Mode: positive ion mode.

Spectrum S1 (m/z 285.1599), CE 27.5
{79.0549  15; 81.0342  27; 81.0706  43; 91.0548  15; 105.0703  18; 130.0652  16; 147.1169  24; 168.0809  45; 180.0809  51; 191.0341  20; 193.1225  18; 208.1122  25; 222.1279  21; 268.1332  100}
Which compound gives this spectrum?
C17H21N2O2+; most likely C17H20N2O2 as [M+H]+. No structure assigned. (p = 0.81).
Peak assignments: 268.1332 = C17H18NO2+ (NH3 lost) | 222.1279 = C16H16N+ (CH5NO2 lost) | 208.1122 = C15H14N+ (C2H7NO2 lost) | 193.1225 = C12H17O2+ (C5H4N2 lost) | 180.0809 = C13H10N+ (C4H11NO2 lost) | 168.0809 = C12H10N+ (C5H11NO2 lost) | 147.1169 = C11H15+ (C6H6N2O2 lost) | 130.0652 = C9H8N+ (C8H13NO2 lost) | 105.0703 = C8H9+ (C9H12N2O2 lost) | 91.0548 = C7H7+ (C10H14N2O2 lost) | 81.0706 = C6H9+ | 81.0342 = C5H5O+ | 79.0549 = C6H7+

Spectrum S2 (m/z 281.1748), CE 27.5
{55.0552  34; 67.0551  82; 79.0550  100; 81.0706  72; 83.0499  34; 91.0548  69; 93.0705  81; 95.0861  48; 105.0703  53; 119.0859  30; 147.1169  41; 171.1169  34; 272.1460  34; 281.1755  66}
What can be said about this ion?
Composition C16H25O4+; not identified further. (p = 1.00).
Peak assignments: 281.1755 = C16H25O4+ precursor | 171.1169 = C13H15+ (C3H10O4 lost) | 147.1169 = C11H15+ (C5H10O4 lost) | 119.0859 = C9H11+ (C7H14O4 lost) | 105.0703 = C8H9+ (C8H16O4 lost) | 95.0861 = C7H11+ (C9H14O4 lost) | 93.0705 = C7H9+ (C9H16O4 lost) | 91.0548 = C7H7+ (C9H18O4 lost) | 83.0499 = C5H7O+ (C11H18O3 lost) | 81.0706 = C6H9+ | 79.0550 = C6H7+ | 67.0551 = C5H7+ | 55.0552 = C4H7+

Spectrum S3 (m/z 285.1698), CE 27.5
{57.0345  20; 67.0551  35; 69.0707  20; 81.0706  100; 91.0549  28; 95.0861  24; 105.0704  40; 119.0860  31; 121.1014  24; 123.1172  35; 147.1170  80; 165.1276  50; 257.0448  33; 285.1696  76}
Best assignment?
Composition C15H25O5+; not identified further. (p = 0.99).
Peak assignments: 285.1696 = C15H25O5+ precursor | 165.1276 = C11H17O+ (C4H8O4 lost) | 147.1170 = C11H15+ (C4H10O5 lost) | 123.1172 = C9H15+ (C6H10O5 lost) | 121.1014 = C9H13+ (C6H12O5 lost) | 119.0860 = C9H11+ (C6H14O5 lost) | 105.0704 = C8H9+ (C7H16O5 lost) | 95.0861 = C7H11+ (C8H14O5 lost) | 91.0549 = C7H7+ (C8H18O5 lost) | 81.0706 = C6H9+ | 69.0707 = C5H9+ | 67.0551 = C5H7+ | 57.0345 = C3H5O+

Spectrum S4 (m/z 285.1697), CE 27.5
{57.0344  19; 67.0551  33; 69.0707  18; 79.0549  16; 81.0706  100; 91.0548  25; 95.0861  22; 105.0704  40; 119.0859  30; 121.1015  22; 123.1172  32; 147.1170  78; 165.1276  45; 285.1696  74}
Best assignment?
Composition C15H25O5+; not identified further. (p = 0.99).
Peak assignments: 285.1696 = C15H25O5+ precursor | 165.1276 = C11H17O+ (C4H8O4 lost) | 147.1170 = C11H15+ (C4H10O5 lost) | 123.1172 = C9H15+ (C6H10O5 lost) | 121.1015 = C9H13+ (C6H12O5 lost) | 119.0859 = C9H11+ (C6H14O5 lost) | 105.0704 = C8H9+ (C7H16O5 lost) | 95.0861 = C7H11+ (C8H14O5 lost) | 91.0548 = C7H7+ (C8H18O5 lost) | 81.0706 = C6H9+ | 79.0549 = C6H7+ | 69.0707 = C5H9+ | 67.0551 = C5H7+ | 57.0344 = C3H5O+

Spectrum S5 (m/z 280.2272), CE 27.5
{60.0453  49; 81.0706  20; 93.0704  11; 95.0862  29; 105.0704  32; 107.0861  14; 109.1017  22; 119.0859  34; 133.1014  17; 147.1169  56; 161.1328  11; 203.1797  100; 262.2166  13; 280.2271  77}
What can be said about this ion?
Composition C17H30NO2+; not identified further. (p = 1.00).
Peak assignments: 280.2271 = C17H30NO2+ precursor | 262.2166 = C17H28NO+ (H2O lost) | 203.1797 = C15H23+ (C2H7NO2 lost) | 161.1328 = C12H17+ (C5H13NO2 lost) | 147.1169 = C11H15+ (C6H15NO2 lost) | 133.1014 = C10H13+ (C7H17NO2 lost) | 119.0859 = C9H11+ (C8H19NO2 lost) | 109.1017 = C8H13+ (C9H17NO2 lost) | 107.0861 = C8H11+ (C9H19NO2 lost) | 105.0704 = C8H9+ (C9H21NO2 lost) | 95.0862 = C7H11+ (C10H19NO2 lost) | 93.0704 = C7H9+ (C10H21NO2 lost) | 81.0706 = C6H9+ (C11H21NO2 lost) | 60.0453 = C2H6NO+

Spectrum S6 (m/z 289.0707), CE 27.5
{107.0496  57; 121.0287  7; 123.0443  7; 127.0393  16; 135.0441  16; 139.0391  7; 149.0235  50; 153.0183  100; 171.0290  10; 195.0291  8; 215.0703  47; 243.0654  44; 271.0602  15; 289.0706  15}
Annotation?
C15H12O6, seen as [M+H]+. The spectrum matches Dihydrokaempferol, c1(O)ccc(C2Oc3cc(O)cc(O)c3C(=O)C2O)cc1 (MSI level 2).
Peak assignments: 289.0706 = C15H13O6+ precursor | 271.0602 = C15H11O5+ (H2O lost) | 243.0654 = C14H11O4+ (CH2O2 lost) | 215.0703 = C13H11O3+ (C2H2O3 lost) | 195.0291 = C9H7O5+ (piece *C1Oc2cc(O)cc(O)c2C(=O)C1O) | 153.0183 = C7H5O4+ (C8H8O2 lost) | 149.0235 = C8H5O3+ (C7H8O3 lost) | 139.0391 = C7H7O3+ (C8H6O3 lost) | 135.0441 = C8H7O2+ (C7H6O4 lost) | 127.0393 = C6H7O3+ (C9H6O3 lost) | 123.0443 = C7H7O2+ (C8H6O4 lost) | 121.0287 = C7H5O2+ (C8H8O4 lost) | 107.0496 = C7H7O+ (C8H6O5 lost)

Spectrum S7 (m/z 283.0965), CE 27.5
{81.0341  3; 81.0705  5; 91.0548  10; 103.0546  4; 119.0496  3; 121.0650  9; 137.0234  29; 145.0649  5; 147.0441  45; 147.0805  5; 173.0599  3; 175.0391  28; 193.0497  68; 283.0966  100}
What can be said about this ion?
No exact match. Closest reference: Sappanone a, O=C1C(=Cc2ccc(O)c(O)c2)COc2cc(O)ccc21 ([M+H]+ 285.0757), shifted by -1.9793 (+CH2 -O). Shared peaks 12, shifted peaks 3. So [M+H]+ of C17H14O4. The link is tentative.
Peak assignments: 283.0966 = C17H15O4+ precursor | 193.0497 = C10H9O4+ (C7H6 lost) | 175.0391 = C10H7O3+ (C7H8O lost) | 173.0599 = C11H9O2+ (C6H6O2 lost) | 147.0805 = C10H11O+ (C7H4O3 lost) | 147.0441 = C9H7O2+ (C8H8O2 lost) | 145.0649 = C10H9O+ (C7H6O3 lost) | 137.0234 = C7H5O3+ (C10H10O lost) | 121.0650 = C8H9O+ (C9H6O3 lost) | 119.0496 = C8H7O+ (C9H8O3 lost) | 103.0546 = C8H7+ (C9H8O4 lost) | 91.0548 = C7H7+ (C10H8O4 lost) | 81.0341 = C5H5O+

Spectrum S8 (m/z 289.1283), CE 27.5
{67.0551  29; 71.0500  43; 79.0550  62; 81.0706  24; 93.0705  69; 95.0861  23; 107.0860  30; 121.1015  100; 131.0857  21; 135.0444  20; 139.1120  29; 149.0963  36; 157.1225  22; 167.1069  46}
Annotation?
C13H21O7+; most likely C13H20O7 as [M+H]+. No structure assigned. (p = 0.96).
Peak assignments: 167.1069 = C10H15O2+ (C3H6O5 lost) | 157.1225 = C9H17O2+ (C4H4O5 lost) | 149.0963 = C10H13O+ (C3H8O6 lost) | 139.1120 = C9H15O+ (C4H6O6 lost) | 135.0444 = C8H7O2+ (C5H14O5 lost) | 131.0857 = C10H11+ (C3H10O7 lost) | 121.1015 = C9H13+ (C4H8O7 lost) | 107.0860 = C8H11+ (C5H10O7 lost) | 95.0861 = C7H11+ (C6H10O7 lost) | 93.0705 = C7H9+ (C6H12O7 lost) | 81.0706 = C6H9+ | 79.0550 = C6H7+ | 71.0500 = C4H7O+ | 67.0551 = C5H7+

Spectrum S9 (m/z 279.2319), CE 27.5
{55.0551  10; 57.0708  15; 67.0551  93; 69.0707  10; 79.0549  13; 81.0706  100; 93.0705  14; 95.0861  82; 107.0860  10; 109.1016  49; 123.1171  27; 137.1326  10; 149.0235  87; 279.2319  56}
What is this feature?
Composition C18H31O2+; not identified further. Class: Fatty Acyls. (p = 1.00).
Peak assignments: 279.2319 = C18H31O2+ precursor | 137.1326 = C10H17+ (C8H14O2 lost) | 123.1171 = C9H15+ (C9H16O2 lost) | 109.1016 = C8H13+ (C10H18O2 lost) | 107.0860 = C8H11+ (C10H20O2 lost) | 95.0861 = C7H11+ (C11H20O2 lost) | 93.0705 = C7H9+ (C11H22O2 lost) | 81.0706 = C6H9+ (C12H22O2 lost) | 79.0549 = C6H7+ | 69.0707 = C5H9+ | 67.0551 = C5H7+ | 57.0708 = C4H9+ | 55.0551 = C4H7+

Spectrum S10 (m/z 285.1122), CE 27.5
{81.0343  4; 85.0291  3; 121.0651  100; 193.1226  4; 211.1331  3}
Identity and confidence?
Composition C17H17O4+; not identified further. (p = 1.00).
Peak assignments: 121.0651 = C8H9O+ (C9H8O3 lost)

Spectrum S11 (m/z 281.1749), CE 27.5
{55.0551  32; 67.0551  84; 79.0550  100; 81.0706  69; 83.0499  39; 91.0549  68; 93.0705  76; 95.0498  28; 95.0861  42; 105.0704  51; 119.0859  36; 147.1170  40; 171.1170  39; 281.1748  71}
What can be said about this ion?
Composition C16H25O4+; not identified further. (p = 1.00).
Peak assignments: 281.1748 = C16H25O4+ precursor | 171.1170 = C13H15+ (C3H10O4 lost) | 147.1170 = C11H15+ (C5H10O4 lost) | 119.0859 = C9H11+ (C7H14O4 lost) | 105.0704 = C8H9+ (C8H16O4 lost) | 95.0861 = C7H11+ (C9H14O4 lost) | 95.0498 = C6H7O+ (C10H18O3 lost) | 93.0705 = C7H9+ (C9H16O4 lost) | 91.0549 = C7H7+ (C9H18O4 lost) | 83.0499 = C5H7O+ (C11H18O3 lost) | 81.0706 = C6H9+ | 79.0550 = C6H7+ | 67.0551 = C5H7+ | 55.0551 = C4H7+

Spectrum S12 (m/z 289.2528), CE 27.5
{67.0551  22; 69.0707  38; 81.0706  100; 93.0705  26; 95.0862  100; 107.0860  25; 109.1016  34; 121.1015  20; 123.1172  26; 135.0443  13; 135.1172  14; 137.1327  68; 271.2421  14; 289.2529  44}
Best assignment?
Composition C20H33O+; not identified further. (p = 1.00).
Peak assignments: 289.2529 = C20H33O+ precursor | 271.2421 = C20H31+ (H2O lost) | 137.1327 = C10H17+ (C10H16O lost) | 135.1172 = C10H15+ (C10H18O lost) | 123.1172 = C9H15+ (C11H18O lost) | 121.1015 = C9H13+ (C11H20O lost) | 109.1016 = C8H13+ (C12H20O lost) | 107.0860 = C8H11+ (C12H22O lost) | 95.0862 = C7H11+ (C13H22O lost) | 93.0705 = C7H9+ (C13H24O lost) | 81.0706 = C6H9+ | 69.0707 = C5H9+ | 67.0551 = C5H7+

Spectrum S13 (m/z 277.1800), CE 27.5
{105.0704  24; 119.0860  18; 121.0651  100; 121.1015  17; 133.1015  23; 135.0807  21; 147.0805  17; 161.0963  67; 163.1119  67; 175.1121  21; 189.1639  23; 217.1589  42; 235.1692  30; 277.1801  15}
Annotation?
Composition C17H25O3+; not identified further. (p = 1.00).
Peak assignments: 277.1801 = C17H25O3+ precursor | 235.1692 = C15H23O2+ (C2H2O lost) | 217.1589 = C15H21O+ (C2H4O2 lost) | 189.1639 = C14H21+ (C3H4O3 lost) | 175.1121 = C12H15O+ (C5H10O2 lost) | 163.1119 = C11H15O+ (C6H10O2 lost) | 161.0963 = C11H13O+ (C6H12O2 lost) | 147.0805 = C10H11O+ (C7H14O2 lost) | 135.0807 = C9H11O+ (C8H14O2 lost) | 133.1015 = C10H13+ (C7H12O3 lost) | 121.1015 = C9H13+ (C8H12O3 lost) | 121.0651 = C8H9O+ (C9H16O2 lost) | 119.0860 = C9H11+ (C8H14O3 lost) | 105.0704 = C8H9+ (C9H16O3 lost)

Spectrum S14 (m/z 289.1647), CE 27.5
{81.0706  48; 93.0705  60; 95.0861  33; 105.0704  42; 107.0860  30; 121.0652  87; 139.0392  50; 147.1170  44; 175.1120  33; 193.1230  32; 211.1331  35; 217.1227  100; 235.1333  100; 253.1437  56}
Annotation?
C14H25O6+; most likely C14H24O6 as [M+H]+. No structure assigned. (p = 0.96).
Peak assignments: 253.1437 = C14H21O4+ (2 H2O lost) | 235.1333 = C14H19O3+ (3 H2O lost) | 217.1227 = C14H17O2+ (H8O4 lost) | 211.1331 = C12H19O3+ (C2H6O3 lost) | 193.1230 = C12H17O2+ (C2H8O4 lost) | 175.1120 = C12H15O+ (C2H10O5 lost) | 147.1170 = C11H15+ (C3H10O6 lost) | 139.0392 = C7H7O3+ (C7H18O3 lost) | 121.0652 = C8H9O+ (C6H16O5 lost) | 107.0860 = C8H11+ (C6H14O6 lost) | 105.0704 = C8H9+ (C6H16O6 lost) | 95.0861 = C7H11+ (C7H14O6 lost) | 93.0705 = C7H9+ (C7H16O6 lost) | 81.0706 = C6H9+
Structure candidates for C14H24O6 [M+H]+, most likely first: 3,10-dihydroxy-4,9-dimethyldodec-6-enedioic acid, CC(CC=CCC(C)C(O)CC(=O)O)C(O)CC(=O)O 0.30 | not listed 0.70

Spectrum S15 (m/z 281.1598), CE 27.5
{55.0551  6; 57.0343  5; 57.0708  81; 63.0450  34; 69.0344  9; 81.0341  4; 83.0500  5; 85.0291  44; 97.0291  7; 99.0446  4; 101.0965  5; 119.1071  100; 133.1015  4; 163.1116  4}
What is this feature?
C12H25O7+; most likely C12H24O7 as [M+H]+. No structure assigned. (p = 0.95).
Peak assignments: 119.1071 = C6H15O2+ (C6H10O5 lost) | 101.0965 = C6H13O+ (C6H12O6 lost) | 97.0291 = C5H5O2+ (C7H20O5 lost) | 85.0291 = C4H5O2+ (C8H20O5 lost) | 83.0500 = C5H7O+ (C7H18O6 lost) | 69.0344 = C4H5O+ | 63.0450 = C2H7O2+ | 57.0708 = C4H9+ | 57.0343 = C3H5O+ | 55.0551 = C4H7+
Structure candidates for C12H24O7 [M+H]+, most likely first: 2-(2-butoxyethoxy)-6-(hydroxymethyl)oxane-3,4,5-triol, CCCCOCCOC1OC(CO)C(O)C(O)C1O (in silico) 0.22 | not listed 0.78

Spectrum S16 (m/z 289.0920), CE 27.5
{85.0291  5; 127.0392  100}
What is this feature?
Composition C12H17O8+; not identified further. (p = 1.00).
Peak assignments: 127.0392 = C6H7O3+ (C6H10O5 lost) | 85.0291 = C4H5O2+

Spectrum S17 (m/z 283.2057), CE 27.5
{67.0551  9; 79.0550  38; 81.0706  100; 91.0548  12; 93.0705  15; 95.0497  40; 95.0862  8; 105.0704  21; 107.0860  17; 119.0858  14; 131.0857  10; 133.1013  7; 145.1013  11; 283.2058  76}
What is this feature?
Composition C20H27O+; not identified further. (p = 1.00).
Peak assignments: 283.2058 = C20H27O+ precursor | 145.1013 = C11H13+ (C9H14O lost) | 133.1013 = C10H13+ (C10H14O lost) | 131.0857 = C10H11+ (C10H16O lost) | 119.0858 = C9H11+ (C11H16O lost) | 107.0860 = C8H11+ (C12H16O lost) | 105.0704 = C8H9+ (C12H18O lost) | 95.0862 = C7H11+ (C13H16O lost) | 95.0497 = C6H7O+ (C14H20 lost) | 93.0705 = C7H9+ (C13H18O lost) | 91.0548 = C7H7+ (C13H20O lost) | 81.0706 = C6H9+ | 79.0550 = C6H7+ | 67.0551 = C5H7+
Structure candidates for C20H26O [M+H]+, most likely first: 3,4-didehydroretinal, CC(C=CC=C(C)C=CC1=C(C)C=CCC1(C)C)=CC=O 0.20 | CC(C=CC=C(C)C1=CC2=C(C)CCCC2(C)C1)=CC=O 0.04 | not listed 0.76

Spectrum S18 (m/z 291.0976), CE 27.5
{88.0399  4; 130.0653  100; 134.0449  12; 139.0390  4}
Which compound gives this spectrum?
Neutral formula C14H14N2O5 ([M+H]+); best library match Indole-3-acetyl-L-aspartic acid, SMILES O=C(O)CC(NC(=O)Cc1c[nH]c2ccccc12)C(=O)O.
Peak assignments: 134.0449 = C4H8NO4+ (piece *NC(CC(=O)O)C(=O)O) | 130.0653 = C9H8N+ indolylmethyl (quinolinium) | 88.0399 = C3H6NO2+

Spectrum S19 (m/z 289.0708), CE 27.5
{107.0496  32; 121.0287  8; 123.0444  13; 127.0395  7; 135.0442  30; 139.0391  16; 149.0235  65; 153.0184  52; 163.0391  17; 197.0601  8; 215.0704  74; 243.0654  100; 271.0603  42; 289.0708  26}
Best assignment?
Formula C15H12O6, ion [M+H]+. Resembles Dihydrokaempferol (O=C1c2c(O)cc(O)cc2OC(c2ccc(O)cc2)C1O) but not peak for peak; possibly an isomer.
Peak assignments: 289.0708 = C15H13O6+ precursor | 271.0603 = C15H11O5+ (H2O lost) | 243.0654 = C14H11O4+ (CH2O2 lost) | 215.0704 = C13H11O3+ (C2H2O3 lost) | 197.0601 = C13H9O2+ (C2H4O4 lost) | 163.0391 = C9H7O3+ (C6H6O3 lost) | 153.0184 = C7H5O4+ (C8H8O2 lost) | 149.0235 = C8H5O3+ (C7H8O3 lost) | 139.0391 = C7H7O3+ (C8H6O3 lost) | 135.0442 = C8H7O2+ (C7H6O4 lost) | 127.0395 = C6H7O3+ (C9H6O3 lost) | 123.0444 = C7H7O2+ (C8H6O4 lost) | 121.0287 = C7H5O2+ (C8H8O4 lost) | 107.0496 = C7H7O+ (C8H6O5 lost)

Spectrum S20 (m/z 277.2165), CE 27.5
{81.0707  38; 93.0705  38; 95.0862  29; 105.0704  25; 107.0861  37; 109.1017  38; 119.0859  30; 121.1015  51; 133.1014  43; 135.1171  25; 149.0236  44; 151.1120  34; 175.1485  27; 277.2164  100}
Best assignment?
Composition C18H29O2+; not identified further. Class: Prenol lipids. (p = 1.00).
Peak assignments: 277.2164 = C18H29O2+ precursor | 175.1485 = C13H19+ (C5H10O2 lost) | 151.1120 = C10H15O+ (C8H14O lost) | 135.1171 = C10H15+ (C8H14O2 lost) | 133.1014 = C10H13+ (C8H16O2 lost) | 121.1015 = C9H13+ (C9H16O2 lost) | 119.0859 = C9H11+ (C9H18O2 lost) | 109.1017 = C8H13+ (C10H16O2 lost) | 107.0861 = C8H11+ (C10H18O2 lost) | 105.0704 = C8H9+ (C10H20O2 lost) | 95.0862 = C7H11+ (C11H18O2 lost) | 93.0705 = C7H9+ (C11H20O2 lost) | 81.0707 = C6H9+ (C12H20O2 lost)

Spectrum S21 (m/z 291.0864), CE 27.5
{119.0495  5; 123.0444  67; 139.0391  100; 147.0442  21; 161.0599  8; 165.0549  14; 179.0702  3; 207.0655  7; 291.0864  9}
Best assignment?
Level 2: epicatechin | C15H14O6 | [M+H]+ | c1(O)cc(O)cc2c1CC(O)C(c1ccc(O)c(O)c1)O2 The spectrum does not separate it from 3`,4,4`,5,7-Pentahydroxyflavan (Oc1cc(O)c2c(c1)OC(c1ccc(O)c(O)c1)CC2O).
Peak assignments: 291.0864 = C15H15O6+ precursor | 207.0655 = C11H11O4+ (C4H4O2 lost) | 179.0702 = C10H11O3+ (C5H4O3 lost) | 165.0549 = C9H9O3+ (C6H6O3 lost) | 161.0599 = C10H9O2+ (C5H6O4 lost) | 147.0442 = C9H7O2+ (C6H8O4 lost) | 139.0391 = C7H7O3+ (C8H8O3 lost) | 123.0444 = C7H7O2+ (C8H8O4 lost) | 119.0495 = C8H7O+ (C7H8O5 lost)

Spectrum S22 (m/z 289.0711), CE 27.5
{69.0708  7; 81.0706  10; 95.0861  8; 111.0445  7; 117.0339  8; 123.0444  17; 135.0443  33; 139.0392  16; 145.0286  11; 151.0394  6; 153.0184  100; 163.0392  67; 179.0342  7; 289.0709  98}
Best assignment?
C15H12O6, [M+H]+: Eriodictyol or an isomer (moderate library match). O=C1CC(c2ccc(O)c(O)c2)Oc2cc(O)cc(O)c21 Alternative with the same formula: O=C1c2cc(O)cc(O)c2OCC1c1ccc(O)c(O)c1.
Peak assignments: 289.0709 = C15H13O6+ precursor | 179.0342 = C9H7O4+ (C6H6O2 lost) | 163.0392 = C9H7O3+ (C6H6O3 lost) | 153.0184 = C7H5O4+ (C8H8O2 lost) | 151.0394 = C8H7O3+ (C7H6O3 lost) | 145.0286 = C9H5O2+ (C6H8O4 lost) | 139.0392 = C7H7O3+ (C8H6O3 lost) | 135.0443 = C8H7O2+ (C7H6O4 lost) | 123.0444 = C7H7O2+ (C8H6O4 lost) | 117.0339 = C8H5O+ (C7H8O5 lost) | 111.0445 = C6H7O2+ (C9H6O4 lost)

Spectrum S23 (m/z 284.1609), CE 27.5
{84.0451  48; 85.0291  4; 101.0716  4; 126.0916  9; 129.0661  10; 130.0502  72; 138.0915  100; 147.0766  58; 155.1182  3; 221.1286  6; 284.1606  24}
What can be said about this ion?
Tentative composition C13H22N3O4+. (p = 0.65).
Peak assignments: 284.1606 = C13H22N3O4+ precursor | 221.1286 = C12H17N2O2+ (CH5NO2 lost) | 147.0766 = C5H11N2O3+ (C8H11NO lost) | 138.0915 = C8H12NO+ (C5H10N2O3 lost) | 130.0502 = C5H8NO3+ (C8H14N2O lost) | 129.0661 = C5H9N2O2+ (C8H13NO2 lost) | 126.0916 = C7H12NO+ (C6H10N2O3 lost) | 84.0451 = C4H6NO+

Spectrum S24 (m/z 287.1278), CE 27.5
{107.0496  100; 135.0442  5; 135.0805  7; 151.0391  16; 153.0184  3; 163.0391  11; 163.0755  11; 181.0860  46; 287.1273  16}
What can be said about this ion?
C17H19O4+; most likely C17H18O4 as [M+H]+. No structure assigned. (p = 0.91).
Peak assignments: 287.1273 = C17H19O4+ precursor | 181.0860 = C10H13O3+ (C7H6O lost) | 163.0755 = C10H11O2+ (C7H8O2 lost) | 163.0391 = C9H7O3+ (C8H12O lost) | 151.0391 = C8H7O3+ (C9H12O lost) | 135.0805 = C9H11O+ (C8H8O3 lost) | 135.0442 = C8H7O2+ (C9H12O2 lost) | 107.0496 = C7H7O+ (C10H12O3 lost)

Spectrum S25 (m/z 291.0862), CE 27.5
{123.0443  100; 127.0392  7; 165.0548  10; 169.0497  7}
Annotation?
C15H15O6+; most likely C15H14O6 as [M+H]+. No structure assigned. (p = 0.99).
Peak assignments: 169.0497 = C8H9O4+ (C7H6O2 lost) | 165.0548 = C9H9O3+ (C6H6O3 lost) | 127.0392 = C6H7O3+ (C9H8O3 lost) | 123.0443 = C7H7O2+ (C8H8O4 lost)
Structure candidates for C15H14O6 [M+H]+, most likely first: 3-Hydroxyphloretin, O=C(CCc1ccc(O)c(O)c1)c1c(O)cc(O)cc1O 0.46 | Cc1cc(O)c(C(=O)CCc2ccc(O)c(O)c2)c(=O)o1 0.04 | not listed 0.50

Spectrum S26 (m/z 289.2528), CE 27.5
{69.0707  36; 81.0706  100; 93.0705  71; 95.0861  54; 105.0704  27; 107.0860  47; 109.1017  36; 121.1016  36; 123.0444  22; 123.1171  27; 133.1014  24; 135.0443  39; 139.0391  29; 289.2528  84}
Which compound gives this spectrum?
Composition C20H33O+; not identified further. (p = 1.00).
Peak assignments: 289.2528 = C20H33O+ precursor | 133.1014 = C10H13+ (C10H20O lost) | 123.1171 = C9H15+ (C11H18O lost) | 121.1016 = C9H13+ (C11H20O lost) | 109.1017 = C8H13+ (C12H20O lost) | 107.0860 = C8H11+ (C12H22O lost) | 105.0704 = C8H9+ (C12H24O lost) | 95.0861 = C7H11+ (C13H22O lost) | 93.0705 = C7H9+ (C13H24O lost) | 81.0706 = C6H9+ | 69.0707 = C5H9+

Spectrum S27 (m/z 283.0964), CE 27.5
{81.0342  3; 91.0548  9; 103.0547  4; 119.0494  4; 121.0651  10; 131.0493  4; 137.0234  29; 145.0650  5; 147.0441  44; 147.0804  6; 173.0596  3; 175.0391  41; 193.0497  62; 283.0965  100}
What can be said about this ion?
Level 3: related to the [M+H]+ ion of Sappanone a, O=C1C(=Cc2ccc(O)c(O)c2)COc2cc(O)ccc21, with +CH2 -O (-1.9793 Da). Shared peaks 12, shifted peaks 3. Ion C17H15O4+, neutral C17H14O4. Treat the relationship as a lead only.
Peak assignments: 283.0965 = C17H15O4+ precursor | 193.0497 = C10H9O4+ (C7H6 lost) | 175.0391 = C10H7O3+ (C7H8O lost) | 173.0596 = C11H9O2+ (C6H6O2 lost) | 147.0804 = C10H11O+ (C7H4O3 lost) | 147.0441 = C9H7O2+ (C8H8O2 lost) | 145.0650 = C10H9O+ (C7H6O3 lost) | 137.0234 = C7H5O3+ (C10H10O lost) | 131.0493 = C9H7O+ (C8H8O3 lost) | 121.0651 = C8H9O+ (C9H6O3 lost) | 119.0494 = C8H7O+ (C9H8O3 lost) | 103.0547 = C8H7+ (C9H8O4 lost) | 91.0548 = C7H7+ (C10H8O4 lost) | 81.0342 = C5H5O+

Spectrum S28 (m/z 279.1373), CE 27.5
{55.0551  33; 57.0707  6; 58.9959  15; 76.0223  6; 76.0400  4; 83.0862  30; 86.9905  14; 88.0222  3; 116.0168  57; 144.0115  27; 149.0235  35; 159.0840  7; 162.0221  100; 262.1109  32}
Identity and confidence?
Composition C11H23N2O4S+; not identified further. (p = 0.99).
Peak assignments: 262.1109 = C11H20NO4S+ (NH3 lost) | 162.0221 = C5H8NO3S+ (C6H15NO lost) | 159.0840 = C8H15OS+ (C3H8N2O3 lost) | 149.0235 = C8H5O3+ (C3H18N2OS lost) | 144.0115 = C5H6NO2S+ (C6H17NO2 lost) | 116.0168 = C4H6NOS+ (C7H17NO3 lost) | 86.9905 = C3H3OS+ (C8H20N2O3 lost) | 83.0862 = C6H11+ (C5H12N2O4S lost) | 76.0223 = C2H6NS+ | 58.9959 = C2H3S+ | 57.0707 = C4H9+ | 55.0551 = C4H7+

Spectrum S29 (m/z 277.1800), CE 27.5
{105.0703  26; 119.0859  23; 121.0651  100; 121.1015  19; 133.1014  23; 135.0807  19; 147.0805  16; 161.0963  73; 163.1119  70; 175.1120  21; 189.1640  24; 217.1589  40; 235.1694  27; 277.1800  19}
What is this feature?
Composition C17H25O3+; not identified further. (p = 1.00).
Peak assignments: 277.1800 = C17H25O3+ precursor | 235.1694 = C15H23O2+ (C2H2O lost) | 217.1589 = C15H21O+ (C2H4O2 lost) | 189.1640 = C14H21+ (C3H4O3 lost) | 175.1120 = C12H15O+ (C5H10O2 lost) | 163.1119 = C11H15O+ (C6H10O2 lost) | 161.0963 = C11H13O+ (C6H12O2 lost) | 147.0805 = C10H11O+ (C7H14O2 lost) | 135.0807 = C9H11O+ (C8H14O2 lost) | 133.1014 = C10H13+ (C7H12O3 lost) | 121.1015 = C9H13+ (C8H12O3 lost) | 121.0651 = C8H9O+ (C9H16O2 lost) | 119.0859 = C9H11+ (C8H14O3 lost) | 105.0703 = C8H9+ (C9H16O3 lost)

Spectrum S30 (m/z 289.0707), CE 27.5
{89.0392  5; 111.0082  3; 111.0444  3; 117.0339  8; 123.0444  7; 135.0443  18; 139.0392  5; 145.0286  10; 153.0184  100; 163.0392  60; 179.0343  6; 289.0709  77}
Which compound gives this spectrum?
[M+H]+ of Eriodictyol (C15H12O6); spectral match. O=C1CC(c2ccc(O)c(O)c2)Oc2cc(O)cc(O)c21 Alternative with the same formula: O=C1c2cc(O)cc(O)c2OCC1c1ccc(O)c(O)c1.
Peak assignments: 289.0709 = C15H13O6+ precursor | 179.0343 = C9H7O4+ (C6H6O2 lost) | 163.0392 = C9H7O3+ (C6H6O3 lost) | 153.0184 = C7H5O4+ (C8H8O2 lost) | 145.0286 = C9H5O2+ (C6H8O4 lost) | 139.0392 = C7H7O3+ (C8H6O3 lost) | 135.0443 = C8H7O2+ (C7H6O4 lost) | 123.0444 = C7H7O2+ (C8H6O4 lost) | 117.0339 = C8H5O+ (C7H8O5 lost) | 111.0444 = C6H7O2+ (C9H6O4 lost) | 111.0082 = C5H3O3+ (C10H10O3 lost) | 89.0392 = C7H5+

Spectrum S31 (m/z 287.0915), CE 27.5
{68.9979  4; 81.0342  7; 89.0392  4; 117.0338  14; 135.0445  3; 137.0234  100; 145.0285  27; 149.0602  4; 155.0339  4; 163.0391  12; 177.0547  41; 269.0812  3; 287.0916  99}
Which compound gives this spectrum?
Neutral formula C16H14O5 ([M+H]+); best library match Homobutein, SMILES COc1cc(C=CC(=O)c2ccc(O)cc2O)ccc1O.
Peak assignments: 287.0916 = C16H15O5+ precursor | 269.0812 = C16H13O4+ (H2O lost) | 177.0547 = C10H9O3+ feruloyl acylium | 163.0391 = C9H7O3+ caffeoyl acylium | 155.0339 = C7H7O4+ (C9H8O lost) | 149.0602 = C9H9O2+ (piece *C=Cc1ccc(O)c(OC)c1) | 145.0285 = C9H5O2+ (C7H10O3 lost) | 137.0234 = C7H5O3+ (piece *C(=O)c1ccc(O)cc1O) | 135.0445 = C8H7O2+ (C8H8O3 lost) | 117.0338 = C8H5O+ (C8H10O4 lost) | 89.0392 = C7H5+ (C9H10O5 lost) | 81.0342 = C5H5O+ | 68.9979 = C3HO2+

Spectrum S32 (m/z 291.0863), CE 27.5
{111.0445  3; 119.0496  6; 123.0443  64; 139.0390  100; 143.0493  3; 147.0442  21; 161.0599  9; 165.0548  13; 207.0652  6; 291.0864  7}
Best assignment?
[M+H]+ of epicatechin (C15H14O6); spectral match. Oc1cc(O)c2c(c1)OC(c1ccc(O)c(O)c1)C(O)C2 Could also be 3`,4,4`,5,7-Pentahydroxyflavan (Oc1cc(O)c2c(c1)OC(c1ccc(O)c(O)c1)CC2O).
Peak assignments: 291.0864 = C15H15O6+ precursor | 207.0652 = C11H11O4+ (C4H4O2 lost) | 165.0548 = C9H9O3+ (C6H6O3 lost) | 161.0599 = C10H9O2+ (C5H6O4 lost) | 147.0442 = C9H7O2+ (C6H8O4 lost) | 143.0493 = C10H7O+ (C5H8O5 lost) | 139.0390 = C7H7O3+ (C8H8O3 lost) | 123.0443 = C7H7O2+ (C8H8O4 lost) | 119.0496 = C8H7O+ (C7H8O5 lost) | 111.0445 = C6H7O2+ (C9H8O4 lost)

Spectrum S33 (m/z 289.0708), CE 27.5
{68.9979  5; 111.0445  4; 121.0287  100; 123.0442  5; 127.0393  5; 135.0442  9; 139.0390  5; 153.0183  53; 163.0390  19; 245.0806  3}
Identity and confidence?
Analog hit: 3,4-Didesmethyl-5-Deshydroxy-3'-Ethoxyscleroin | CCOc1cccc(C(=O)c2ccc(O)c(O)c2O)c1 | [M+H]+ | delta +13.9793 | +O -H2. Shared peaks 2, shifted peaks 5. Likely C15H12O6, observed as [M+H]+. The formula is firmer than the structure.
Peak assignments: 163.0390 = C9H7O3+ (C6H6O3 lost) | 153.0183 = C7H5O4+ (C8H8O2 lost) | 123.0442 = C7H7O2+ (C8H6O4 lost) | 121.0287 = C7H5O2+ (C8H8O4 lost)

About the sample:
Study organism: Biancaea decapetala
Instrument: Q Exactive
Dataset: Reference metabolome of Biancaea decapetala, several tissues, redundant spectra removed
